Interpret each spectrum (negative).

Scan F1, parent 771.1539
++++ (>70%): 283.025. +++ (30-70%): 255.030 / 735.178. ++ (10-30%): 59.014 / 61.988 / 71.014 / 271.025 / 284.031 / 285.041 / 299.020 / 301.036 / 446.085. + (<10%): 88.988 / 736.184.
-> The ion is C33H36ClO19-. Class: Flavonoids. CE 27.5.
Fragment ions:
- m/z 735.178 C33H35O19- (loss of HCl)
- m/z 301.036 C15H9O7-
- m/z 285.041 C15H9O6-
- m/z 88.988 C2HO4-
- m/z 71.014 C3H3O2-
- m/z 59.014 C2H3O2-

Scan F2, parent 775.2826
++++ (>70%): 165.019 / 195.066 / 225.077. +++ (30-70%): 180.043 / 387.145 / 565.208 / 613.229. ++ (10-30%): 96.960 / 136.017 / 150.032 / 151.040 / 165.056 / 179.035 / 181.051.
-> The ion is C38H47O17-. Class: Lignan glycosides. CE 27.5.
Fragment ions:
- m/z 613.229 C32H37O12- (loss of C6H10O5)
- m/z 565.208 C31H33O10-
- m/z 387.145 C21H23O7-
- m/z 225.077 C11H13O5-
- m/z 195.066 C10H11O4-
- m/z 181.051 C9H9O4-
- m/z 180.043 C9H8O4-•
- m/z 179.035 C9H7O4-
- m/z 165.056 C9H9O3-
- m/z 165.019 C8H5O4-
- m/z 151.040 C8H7O3-
- m/z 150.032 C8H6O3-•
- m/z 136.017 C7H4O3-•

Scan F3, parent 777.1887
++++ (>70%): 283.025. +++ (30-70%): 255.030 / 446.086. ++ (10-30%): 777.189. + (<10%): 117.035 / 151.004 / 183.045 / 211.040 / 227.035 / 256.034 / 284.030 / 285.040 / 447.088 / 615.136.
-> Ion C35H37O20-, likely [M-H]- of C35H38O20; structure open. Class: Flavonoids. CE 27.5.
Ranked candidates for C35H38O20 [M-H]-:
- CC(=O)OCC1OC(Oc2c(-c3ccc(O)cc3)oc3cc(OC4OC(CO)C(O)C(O)C4O)cc(O)c3c2=O)C(OC(C)=O)C(OC(C)=O)C1OC(C)=O (in silico): 18%
- other: 82%
Fragment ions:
- m/z 777.189 precursor
- m/z 615.136 C29H27O15- (loss of C6H10O5)
- m/z 446.086 C21H18O11-•
- m/z 227.035 C13H7O4-
- m/z 211.040 C13H7O3-
- m/z 183.045 C12H7O2-

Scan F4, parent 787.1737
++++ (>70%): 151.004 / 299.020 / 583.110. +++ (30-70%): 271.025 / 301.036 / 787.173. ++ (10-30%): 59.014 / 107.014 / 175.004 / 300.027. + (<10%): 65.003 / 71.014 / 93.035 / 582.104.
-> Ion C36H35O20-, likely [M-H]- of C36H36O20; structure open. Class: Flavonoids. CE 27.5.
Fragment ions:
- m/z 787.173 precursor
- m/z 583.110 C28H23O14-
- m/z 301.036 C15H9O7-
- m/z 300.027 C15H8O7-•
- m/z 93.035 C6H5O-
- m/z 71.014 C3H3O2-
- m/z 65.003 C4HO-
- m/z 59.014 C2H3O2-

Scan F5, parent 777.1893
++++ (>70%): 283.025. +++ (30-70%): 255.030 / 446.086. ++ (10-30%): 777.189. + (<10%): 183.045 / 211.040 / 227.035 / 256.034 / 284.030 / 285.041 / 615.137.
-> Ion C35H37O20-, likely [M-H]- of C35H38O20; structure open. Class: Flavonoids. CE 27.5.
Ranked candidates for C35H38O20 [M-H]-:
- CC(=O)OCC1OC(Oc2c(-c3ccc(O)cc3)oc3cc(OC4OC(CO)C(O)C(O)C4O)cc(O)c3c2=O)C(OC(C)=O)C(OC(C)=O)C1OC(C)=O (in silico): 18%
- other: 82%
Fragment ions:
- m/z 777.189 precursor
- m/z 615.137 C29H27O15- (loss of C6H10O5)
- m/z 446.086 C21H18O11-•
- m/z 285.041 C15H9O6-
- m/z 227.035 C13H7O4-
- m/z 183.045 C12H7O2-

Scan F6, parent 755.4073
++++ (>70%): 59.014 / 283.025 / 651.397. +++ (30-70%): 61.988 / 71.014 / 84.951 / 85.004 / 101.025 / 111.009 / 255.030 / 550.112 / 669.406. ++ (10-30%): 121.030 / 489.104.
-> The ion is C35H63O17-. CE 27.5.
Fragment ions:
- m/z 669.406 C32H61O14- (loss of C3H2O3)
- m/z 651.397 C32H59O13- (loss of C3H4O4)
- m/z 121.030 C7H5O2-
- m/z 111.009 C5H3O3-
- m/z 101.025 C4H5O3-
- m/z 71.014 C3H3O2-
- m/z 59.014 C2H3O2-

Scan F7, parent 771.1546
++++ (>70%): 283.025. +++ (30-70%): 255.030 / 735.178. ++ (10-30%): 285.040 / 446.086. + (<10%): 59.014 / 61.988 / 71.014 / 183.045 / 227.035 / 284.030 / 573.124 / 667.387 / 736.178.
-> Ion C33H36ClO19-, likely [M+Cl]- of C33H36O19; structure open. Class: Flavonoids. CE 27.5.
Fragment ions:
- m/z 735.178 C33H35O19- (loss of HCl)
- m/z 446.086 C21H18O11-•
- m/z 285.040 C15H9O6-
- m/z 227.035 C13H7O4-
- m/z 59.014 C2H3O2-

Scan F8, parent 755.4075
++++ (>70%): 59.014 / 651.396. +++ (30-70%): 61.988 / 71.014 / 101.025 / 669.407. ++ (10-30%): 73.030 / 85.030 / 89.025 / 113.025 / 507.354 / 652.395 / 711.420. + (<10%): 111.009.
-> The ion is C35H63O17-. CE 27.5.
Fragment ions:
- m/z 711.420 C34H63O15- (loss of CO2)
- m/z 669.407 C32H61O14- (loss of C3H2O3)
- m/z 651.396 C32H59O13- (loss of C3H4O4)
- m/z 507.354 C26H51O9-
- m/z 113.025 C5H5O3-
- m/z 111.009 C5H3O3-
- m/z 101.025 C4H5O3-
- m/z 89.025 C3H5O3-
- m/z 85.030 C4H5O2-
- m/z 73.030 C3H5O2-
- m/z 71.014 C3H3O2-
- m/z 59.014 C2H3O2-

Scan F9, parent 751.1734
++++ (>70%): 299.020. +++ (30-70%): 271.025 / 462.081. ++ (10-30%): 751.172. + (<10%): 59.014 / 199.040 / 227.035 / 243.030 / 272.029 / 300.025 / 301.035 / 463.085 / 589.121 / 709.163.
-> Ion C33H35O20-, likely [M-H]- of C33H36O20; structure open. Class: Flavonoids. CE 27.5.
Fragment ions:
- m/z 751.172 precursor
- m/z 709.163 C31H33O19- (loss of C2H2O)
- m/z 589.121 C27H25O15- (loss of C6H10O5)
- m/z 462.081 C21H18O12-•
- m/z 227.035 C13H7O4-
- m/z 199.040 C12H7O3-

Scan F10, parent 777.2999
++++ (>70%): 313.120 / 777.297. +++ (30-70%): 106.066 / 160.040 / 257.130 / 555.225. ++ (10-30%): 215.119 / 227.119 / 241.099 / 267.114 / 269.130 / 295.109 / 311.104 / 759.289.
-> Ion C39H45N4O13-, likely [M-H]- of C39H46N4O13; structure open. CE 27.5.
Fragment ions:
- m/z 777.297 precursor
- m/z 759.289 C39H43N4O12- (loss of H2O)
- m/z 313.120 C17H17N2O4-
- m/z 311.104 C17H15N2O4-
- m/z 295.109 C17H15N2O3-
- m/z 269.130 C16H17N2O2-
- m/z 267.114 C16H15N2O2-
- m/z 257.130 C15H17N2O2-
- m/z 241.099 C14H13N2O2-
- m/z 227.119 C14H15N2O-
- m/z 215.119 C13H15N2O-
- m/z 160.040 C9H6NO2-
- m/z 106.066 C7H8N-

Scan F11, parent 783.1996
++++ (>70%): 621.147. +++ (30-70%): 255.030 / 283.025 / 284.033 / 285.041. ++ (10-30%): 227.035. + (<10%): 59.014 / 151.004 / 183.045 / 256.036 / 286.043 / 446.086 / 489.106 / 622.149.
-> Ion C34H39O21-, likely [M-H]- of C34H40O21; structure open. Class: Flavonoids. CE 27.5.
Fragment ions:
- m/z 621.147 C28H29O16- (loss of C6H10O5)
- m/z 489.106 C23H21O12-
- m/z 285.041 C15H9O6-
- m/z 284.033 C15H8O6-•
- m/z 227.035 C13H7O4-

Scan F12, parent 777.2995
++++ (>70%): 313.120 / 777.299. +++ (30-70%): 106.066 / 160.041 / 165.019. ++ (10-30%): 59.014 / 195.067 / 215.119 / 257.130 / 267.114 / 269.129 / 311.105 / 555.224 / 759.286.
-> Ion C39H45N4O13-, likely [M-H]- of C39H46N4O13; structure open. CE 27.5.
Fragment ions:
- m/z 777.299 precursor
- m/z 759.286 C39H43N4O12- (loss of H2O)
- m/z 313.120 C17H17N2O4-
- m/z 311.105 C17H15N2O4-
- m/z 269.129 C16H17N2O2-
- m/z 267.114 C16H15N2O2-
- m/z 257.130 C15H17N2O2-
- m/z 215.119 C13H15N2O-
- m/z 195.067 C10H11O4-
- m/z 165.019 C8H5O4-
- m/z 160.041 C9H6NO2-
- m/z 106.066 C7H8N-
- m/z 59.014 C2H3O2-

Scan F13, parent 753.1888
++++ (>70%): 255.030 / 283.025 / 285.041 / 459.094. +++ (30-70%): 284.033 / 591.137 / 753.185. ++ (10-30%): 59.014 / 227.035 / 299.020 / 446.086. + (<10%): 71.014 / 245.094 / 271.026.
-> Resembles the [M-H]- spectrum of Kaempferol 3-sophoroside-7-glucoside (O=c1c(OC2OC(CO)C(O)C(O)C2OC2OC(CO)C(O)C(O)C2O)c(-c2ccc(O)cc2)oc2cc(OC3OC(CO)C(O)C(O)C3O)cc(O)c12, m/z 771.1989); the precursor differs by -H2O. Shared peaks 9, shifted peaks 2. That gives C33H37O20-. The formula is firmer than the structure. CE 27.5.
Fragment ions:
- m/z 753.185 precursor
- m/z 591.137 C27H27O15- (loss of C6H10O5)
- m/z 446.086 C21H18O11-•
- m/z 285.041 C15H9O6-
- m/z 284.033 C15H8O6-•
- m/z 227.035 C13H7O4-

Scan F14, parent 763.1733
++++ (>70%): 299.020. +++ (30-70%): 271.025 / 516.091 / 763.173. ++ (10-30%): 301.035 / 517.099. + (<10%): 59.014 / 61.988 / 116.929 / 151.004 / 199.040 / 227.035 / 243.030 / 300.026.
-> Ion C34H35O20-, likely [M-H]- of C34H36O20; structure open. Class: Flavonoids. CE 27.5.
Fragment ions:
- m/z 763.173 precursor
- m/z 517.099 C24H21O13-
- m/z 516.091 C24H20O13-•
- m/z 301.035 C15H9O7-
- m/z 243.030 C13H7O5-
- m/z 227.035 C13H7O4-
- m/z 199.040 C12H7O3-
- m/z 59.014 C2H3O2-

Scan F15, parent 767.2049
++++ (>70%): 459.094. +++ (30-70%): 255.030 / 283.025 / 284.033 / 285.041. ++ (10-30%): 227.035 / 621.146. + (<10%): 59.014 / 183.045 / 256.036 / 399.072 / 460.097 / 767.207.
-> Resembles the [M-H]- spectrum of Grosvenorine (CC1OC(Oc2c(-c3ccc(O)cc3)oc3cc(OC4OC(C)C(O)C(O)C4OC4OC(CO)C(O)C(O)C4O)cc(O)c3c2=O)C(O)C(O)C1O, m/z 739.2091); the precursor differs by +CO. 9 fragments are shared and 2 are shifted. So [M-H]- of C34H40O20. The link is tentative. CE 27.5.
Fragment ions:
- m/z 767.207 precursor
- m/z 621.146 C28H29O16- (loss of C6H10O4)
- m/z 459.094 C22H19O11-
- m/z 285.041 C15H9O6-
- m/z 284.033 C15H8O6-•
- m/z 227.035 C13H7O4-

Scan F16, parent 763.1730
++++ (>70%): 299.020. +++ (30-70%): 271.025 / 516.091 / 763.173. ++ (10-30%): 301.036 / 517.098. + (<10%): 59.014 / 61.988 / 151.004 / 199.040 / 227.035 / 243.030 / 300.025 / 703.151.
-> Ion C34H35O20-, likely [M-H]- of C34H36O20; structure open. Class: Flavonoids. CE 27.5.
Fragment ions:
- m/z 763.173 precursor
- m/z 517.098 C24H21O13-
- m/z 516.091 C24H20O13-•
- m/z 301.036 C15H9O7-
- m/z 243.030 C13H7O5-
- m/z 199.040 C12H7O3-
- m/z 59.014 C2H3O2-

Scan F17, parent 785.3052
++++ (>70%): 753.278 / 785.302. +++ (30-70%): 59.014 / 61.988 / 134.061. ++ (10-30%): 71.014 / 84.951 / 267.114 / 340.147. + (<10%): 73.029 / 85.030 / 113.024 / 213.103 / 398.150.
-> The ion is C41H45N4O12-. CE 27.5.
Fragment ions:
- m/z 785.302 precursor
- m/z 753.278 C40H41N4O11- (loss of CH4O)
- m/z 398.150 C24H20N3O3-
- m/z 340.147 C22H18N3O-
- m/z 267.114 C16H15N2O2-
- m/z 213.103 C13H13N2O-
- m/z 134.061 C8H8NO-
- m/z 113.024 C5H5O3-
- m/z 85.030 C4H5O2-
- m/z 73.029 C3H5O2-
- m/z 71.014 C3H3O2-
- m/z 59.014 C2H3O2-

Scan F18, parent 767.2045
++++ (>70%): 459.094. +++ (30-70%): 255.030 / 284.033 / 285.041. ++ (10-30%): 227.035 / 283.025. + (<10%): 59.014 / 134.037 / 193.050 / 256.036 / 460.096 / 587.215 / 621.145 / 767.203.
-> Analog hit: Grosvenorine | CC1OC(Oc2c(-c3ccc(O)cc3)oc3cc(OC4OC(C)C(O)C(O)C4OC4OC(CO)C(O)C(O)C4O)cc(O)c3c2=O)C(O)C(O)C1O | [M-H]- | delta +27.9949 | +CO. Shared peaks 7, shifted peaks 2. Ion C34H39O20-, neutral C34H40O20. Treat the relationship as a lead only. CE 27.5.
Fragment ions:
- m/z 767.203 precursor
- m/z 621.145 C28H29O16- (loss of C6H10O4)
- m/z 459.094 C22H19O11-
- m/z 285.041 C15H9O6-
- m/z 284.033 C15H8O6-•
- m/z 227.035 C13H7O4-

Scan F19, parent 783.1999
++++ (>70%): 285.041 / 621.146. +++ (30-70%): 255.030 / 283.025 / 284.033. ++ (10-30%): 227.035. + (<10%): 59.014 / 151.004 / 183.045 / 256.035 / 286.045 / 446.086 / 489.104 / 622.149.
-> Ion C34H39O21-, likely [M-H]- of C34H40O21; structure open. Class: Flavonoids. CE 27.5.
Fragment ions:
- m/z 621.146 C28H29O16- (loss of C6H10O5)
- m/z 489.104 C23H21O12-
- m/z 285.041 C15H9O6-
- m/z 284.033 C15H8O6-•
- m/z 227.035 C13H7O4-

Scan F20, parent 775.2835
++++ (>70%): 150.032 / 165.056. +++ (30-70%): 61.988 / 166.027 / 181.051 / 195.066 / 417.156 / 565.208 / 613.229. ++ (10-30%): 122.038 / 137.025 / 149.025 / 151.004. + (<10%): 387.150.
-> The ion is C38H47O17-. Class: Lignan glycosides. CE 27.5.
Fragment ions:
- m/z 613.229 C32H37O12- (loss of C6H10O5)
- m/z 565.208 C31H33O10-
- m/z 417.156 C22H25O8-
- m/z 387.150 C14H27O12-
- m/z 195.066 C10H11O4-
- m/z 181.051 C9H9O4-
- m/z 166.027 C8H6O4-•
- m/z 165.056 C9H9O3-
- m/z 150.032 C8H6O3-•
- m/z 149.025 C8H5O3-
- m/z 137.025 C7H5O3-
- m/z 122.038 C7H6O2-•

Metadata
Species named by the depositors: Aconitum carmichaelii
Mass spectrometer: Q Exactive
Title: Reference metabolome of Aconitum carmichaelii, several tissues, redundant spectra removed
